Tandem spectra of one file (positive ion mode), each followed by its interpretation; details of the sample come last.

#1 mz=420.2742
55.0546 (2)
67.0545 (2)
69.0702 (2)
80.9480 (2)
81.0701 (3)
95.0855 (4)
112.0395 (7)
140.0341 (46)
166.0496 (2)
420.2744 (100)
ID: Composition C24H38NO5+; not identified further. It comes off at 254 s.
Peak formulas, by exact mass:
- m/z 420.2744 C24H38NO5+ (precursor)
- m/z 140.0341 C6H6NO3+
- m/z 112.0395 C5H6NO2+
- m/z 95.0855 C7H11+
- m/z 81.0701 C6H9+
- m/z 69.0702 C5H9+
- m/z 67.0545 C5H7+

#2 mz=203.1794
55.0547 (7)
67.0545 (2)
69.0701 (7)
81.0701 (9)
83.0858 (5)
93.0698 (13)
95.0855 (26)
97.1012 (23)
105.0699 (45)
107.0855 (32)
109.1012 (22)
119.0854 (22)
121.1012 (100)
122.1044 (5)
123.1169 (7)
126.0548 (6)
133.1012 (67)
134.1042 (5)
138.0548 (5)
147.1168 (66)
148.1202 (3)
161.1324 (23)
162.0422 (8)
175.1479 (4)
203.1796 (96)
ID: Composition C15H23+; not identified further. It comes off at 263 s.
Peak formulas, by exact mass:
- m/z 203.1796 C15H23+ (precursor)
- m/z 175.1479 C13H19+ loss of C2H4
- m/z 161.1324 C12H17+ loss of C3H6
- m/z 147.1168 C11H15+ loss of C4H8
- m/z 133.1012 C10H13+ loss of C5H10
- m/z 123.1169 C9H15+ loss of C6H8
- m/z 121.1012 C9H13+ loss of C6H10
- m/z 119.0854 C9H11+ loss of C6H12
- m/z 109.1012 C8H13+ loss of C7H10
- m/z 107.0855 C8H11+ loss of C7H12
- m/z 105.0699 C8H9+ loss of C7H14
- m/z 97.1012 C7H13+
- m/z 95.0855 C7H11+
- m/z 93.0698 C7H9+
- m/z 83.0858 C6H11+
- m/z 81.0701 C6H9+
- m/z 69.0701 C5H9+
- m/z 55.0547 C4H7+

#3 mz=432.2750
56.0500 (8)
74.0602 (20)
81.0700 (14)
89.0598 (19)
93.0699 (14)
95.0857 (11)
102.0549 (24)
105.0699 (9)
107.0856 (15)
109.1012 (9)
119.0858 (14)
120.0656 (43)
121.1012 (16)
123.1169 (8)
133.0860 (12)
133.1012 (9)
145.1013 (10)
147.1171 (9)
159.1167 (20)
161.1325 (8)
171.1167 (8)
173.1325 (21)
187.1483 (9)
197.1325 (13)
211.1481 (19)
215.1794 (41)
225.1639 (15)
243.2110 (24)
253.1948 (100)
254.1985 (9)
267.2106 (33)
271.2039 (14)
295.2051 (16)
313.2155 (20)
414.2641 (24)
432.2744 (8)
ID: Composition C25H38NO5+; not identified further. It comes off at 264 s.
Peak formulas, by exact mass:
- m/z 432.2744 C25H38NO5+ (precursor)
- m/z 414.2641 C25H36NO4+ loss of H2O
- m/z 313.2155 C21H29O2+
- m/z 295.2051 C21H27O+
- m/z 271.2039 C19H27O+
- m/z 267.2106 C20H27+
- m/z 253.1948 C19H25+
- m/z 243.2110 C18H27+
- m/z 225.1639 C17H21+
- m/z 215.1794 C16H23+
- m/z 211.1481 C16H19+
- m/z 197.1325 C15H17+
- m/z 187.1483 C14H19+
- m/z 173.1325 C13H17+
- m/z 171.1167 C13H15+
- m/z 161.1325 C12H17+
- m/z 159.1167 C12H15+
- m/z 147.1171 C11H15+
- m/z 145.1013 C11H13+
- m/z 133.1012 C10H13+
- m/z 123.1169 C9H15+
- m/z 121.1012 C9H13+
- m/z 120.0656 C4H10NO3+
- m/z 119.0858 C9H11+
- m/z 109.1012 C8H13+
- m/z 107.0856 C8H11+
- m/z 105.0699 C8H9+
- m/z 102.0549 C4H8NO2+
- m/z 95.0857 C7H11+
- m/z 93.0699 C7H9+
- m/z 81.0700 C6H9+
- m/z 74.0602 C3H8NO+
- m/z 56.0500 C3H6N+

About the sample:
Source given for the study: environmental samples
Instrument: Q Exactive
Preparation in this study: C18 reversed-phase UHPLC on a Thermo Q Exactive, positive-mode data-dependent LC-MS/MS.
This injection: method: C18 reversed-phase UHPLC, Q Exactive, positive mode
Project: EMP 500 Metabolomics
